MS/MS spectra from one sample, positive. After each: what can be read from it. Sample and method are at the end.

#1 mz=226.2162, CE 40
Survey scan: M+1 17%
226.216:100[C14H28NO+ precursor] 209.195:21 191.179:33[C14H23+ loss of H2O + NH3] 135.117:16 121.101:13[C9H13+ loss of C5H15NO] 114.091:19[C6H12NO+ loss of C8H16] 111.116:12[C8H15+ loss of C6H13NO] 111.081:11[C7H11O+ loss of C7H17N] 109.101:13[C8H13+ loss of C6H15NO] 102.128:13 100.076:12[C5H10NO+ loss of C9H18] 97.101:22[C7H13+ loss of C7H15NO] 97.065:11[C6H9O+ loss of C8H19N] 96.081:14 95.086:16[C7H11+ loss of C7H17NO] 83.086:28[C6H11+ loss of C8H17NO] 81.070:13[C6H9+ loss of C8H19NO] 79.055:12[C6H7+ loss of C8H21NO] 71.086:13[C5H11+ loss of C9H17NO] 69.070:62[C5H9+ loss of C9H19NO] 57.070:23[C4H9+ loss of C10H19NO] 55.055:32[C4H7+ loss of C10H21NO]
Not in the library, but it fragments like FA 18:1 amide offset by -56.0626 = -C4H8. So [M+H]+ of C14H27NO. Reads as C4H8 fewer (shorter chain). The link is tentative. RT 6.3 min.

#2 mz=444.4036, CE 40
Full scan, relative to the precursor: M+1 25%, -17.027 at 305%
315.255:9 315.181:7 204.130:7 203.127:100[C10H19O4+] 185.117:22[C10H17O3+] 177.088:3 140.116:3 139.112:30[C9H15O+] 121.101:19[C9H13+] 97.101:6[C7H13+] 97.065:4[C6H9O+] 95.086:4[C7H11+] 93.070:9[C7H9+] 89.061:4 85.029:26[C4H5O2+] 81.070:10[C6H9+] 79.055:5[C6H7+] 71.086:25[C5H11+] 69.071:11[C5H9+] 67.055:3 57.071:26[C4H9+] 55.055:8[C4H7+]
Ion C26H54NO4+, likely [M+NH4]+ of C26H50O4; structure open. Class: Fatty Acyls. Estimated probability 0.97. RT 6.3 min.
Chance of each structure for C26H50O4 [M+NH4]+: bis (2ethylhexyl) sebacate, CCCCC(CC)COC(=O)CCCCCCCCC(=O)OCC(CC)CCCC 0.08 | Dioctyl sebacate, CCCCCCCCOC(=O)CCCCCCCCC(=O)OCCCCCCCC 0.07 | bis(6-methylheptyl) decanedioate, CC(C)CCCCCOC(=O)CCCCCCCCC(=O)OCCCCCC(C)C 0.04 | 10-O-(2-ethylhexyl) 1-O-octyl decanedioate, CCCCCCCCOC(=O)CCCCCCCCC(=O)OCC(CC)CCCC 0.04 | something else 0.77

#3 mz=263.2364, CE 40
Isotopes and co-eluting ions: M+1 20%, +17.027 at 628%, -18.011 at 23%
263.236:100[C18H31O+ precursor] 245.226:16[C18H29+ loss of H2O] 163.147:5 137.133:6[C10H17+ loss of C8H14O] 135.116:5[C10H15+ loss of C8H16O] 133.101:8[C10H13+ loss of C8H18O] 123.117:12[C9H15+ loss of C9H16O] 121.101:8[C9H13+ loss of C9H18O] 119.086:6[C9H11+ loss of C9H20O] 109.101:25[C8H13+ loss of C10H18O] 107.086:7[C8H11+ loss of C10H20O] 105.070:5[C8H9+ loss of C10H22O] 95.086:50[C7H11+ loss of C11H20O] 93.070:12[C7H9+ loss of C11H22O] 91.054:6[C7H7+ loss of C11H24O] 83.086:6[C6H11+ loss of C12H20O] 81.070:54[C6H9+ loss of C12H22O] 79.055:10[C6H7+ loss of C12H24O] 69.070:7[C5H9+ loss of C13H22O] 67.055:47[C5H7+ loss of C13H24O] 57.070:6[C4H9+] 55.055:7[C4H7+]
Ion formula C18H31O+; adduct and structure open. Class: Fatty Acyls. Estimated probability 1.00. RT 6.3 min.

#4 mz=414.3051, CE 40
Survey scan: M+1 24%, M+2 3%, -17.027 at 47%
397.279:1 205.144:2 147.101:3 133.064:1 119.085:100[C9H11+] 117.070:2 91.054:5[C7H7+] 89.060:7[C4H9O2+] 85.029:5[C4H5O2+] 59.050:2
Ion formula C19H44NO8+; adduct and structure open. Another ion of the same compound would help confirm this. Estimated probability 0.94. RT 6.3 min.

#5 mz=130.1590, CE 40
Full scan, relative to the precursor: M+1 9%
130.159:100[C8H20N+ precursor] 112.075:1 91.054:4 89.116:6 88.112:91[C5H14N+ loss of C3H6] 86.097:2 85.051:1 84.081:4 84.045:6 74.097:1 64.978:1 57.070:1
Ion formula C8H20N+; adduct and structure open. Estimated probability 1.00. RT 6.3 min.

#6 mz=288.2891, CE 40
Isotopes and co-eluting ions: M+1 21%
288.289:100[C17H38NO2+ precursor] 271.171:12 270.278:3 242.195:5 184.206:10[C12H26N+ loss of C5H12O2] 109.101:2[C8H13+ loss of C9H25NO2] 106.086:11[C4H12NO2+ loss of C13H26] 97.101:2[C7H13+ loss of C10H25NO2] 95.086:4[C7H11+ loss of C10H27NO2] 88.076:12[C4H10NO+] 87.027:4 86.990:3 83.086:3[C6H11+] 81.070:4[C6H9+] 76.022:3 71.086:4[C5H11+] 70.066:8[C4H8N+] 69.071:5[C5H9+] 67.055:3[C5H7+] 58.996:6 57.070:8[C4H9+] 55.055:6[C4H7+]
Ion formula C17H38NO2+; adduct and structure open. Estimated probability 0.98. RT 6.3 min.
Chance of each structure for C17H34O2 [M+NH4]+: FA 17:0, CCCCCCCCCCCCCCCCC(=O)O 0.30 | Methyl hexadecanoate, CCCCCCCCCCCCCCCC(=O)OC 0.26 | something else 0.44

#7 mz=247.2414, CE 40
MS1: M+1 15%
247.242:100[C18H31+ precursor] 191.180:5[C14H23+ loss of C4H8] 177.164:6[C13H21+ loss of C5H10] 165.163:3[C12H21+ loss of C6H10] 163.148:9[C12H19+ loss of C6H12] 149.132:17[C11H17+ loss of C7H14] 135.117:27[C10H15+ loss of C8H16] 123.116:3[C9H15+ loss of C9H16] 121.101:26[C9H13+ loss of C9H18] 109.101:8[C8H13+ loss of C10H18] 107.086:21[C8H11+ loss of C10H20] 97.101:4[C7H13+ loss of C11H18] 95.086:21[C7H11+ loss of C11H20] 93.070:33[C7H9+ loss of C11H22] 91.055:5[C7H7+ loss of C11H24] 83.086:7[C6H11+ loss of C12H20] 81.070:21[C6H9+ loss of C12H22] 79.055:18[C6H7+ loss of C12H24] 69.070:10[C5H9+ loss of C13H22] 67.055:18[C5H7+ loss of C13H24] 57.070:5[C4H9+ loss of C14H22] 55.055:12[C4H7+ loss of C14H24]
Ion formula C18H31+; adduct and structure open. Possibly formed in the source. Estimated probability 1.00. RT 6.3 min.

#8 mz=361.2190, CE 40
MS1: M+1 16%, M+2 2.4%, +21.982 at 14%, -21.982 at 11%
361.218:100[C16H34NaO7+ precursor] 203.179:1[C15H23+ loss of CH11NaO7] 185.080:2[C9H13O4+ loss of C7H21NaO3] 129.018:4[C5H5O4+] 119.086:1[C9H11+] 107.086:1[C8H11+] 105.070:1[C8H9+] 95.086:1[C7H11+] 93.070:1[C7H9+] 91.055:2[C7H7+] 81.070:1[C6H9+] 79.055:1[C6H7+] 69.071:1[C5H9+] 67.055:2[C5H7+] 57.034:1[C3H5O+] 55.055:1[C4H7+]
Ion C16H34NaO7+, likely [M+Na]+ of C16H34O7; structure open. Another ion of the same compound would help confirm this. Estimated probability 0.92. RT 6.3 min.

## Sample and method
Organism or sample type: Homo sapiens
Instrument: Thermo Q Exactive HF-X Orbitrap
Study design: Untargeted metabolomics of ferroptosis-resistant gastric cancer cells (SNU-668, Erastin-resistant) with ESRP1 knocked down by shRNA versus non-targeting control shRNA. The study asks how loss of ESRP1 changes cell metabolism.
Sample metadata: strain: SNU-668 Erastin-resistant; material: gastric cancer cells; genotype: non-targeting control shRNA; method: positive ion mode; chromatography: Reversed phase; ACQUITY UPLC HSS T3 (100 x 2.1 mm, 1.8 µm)
Dataset: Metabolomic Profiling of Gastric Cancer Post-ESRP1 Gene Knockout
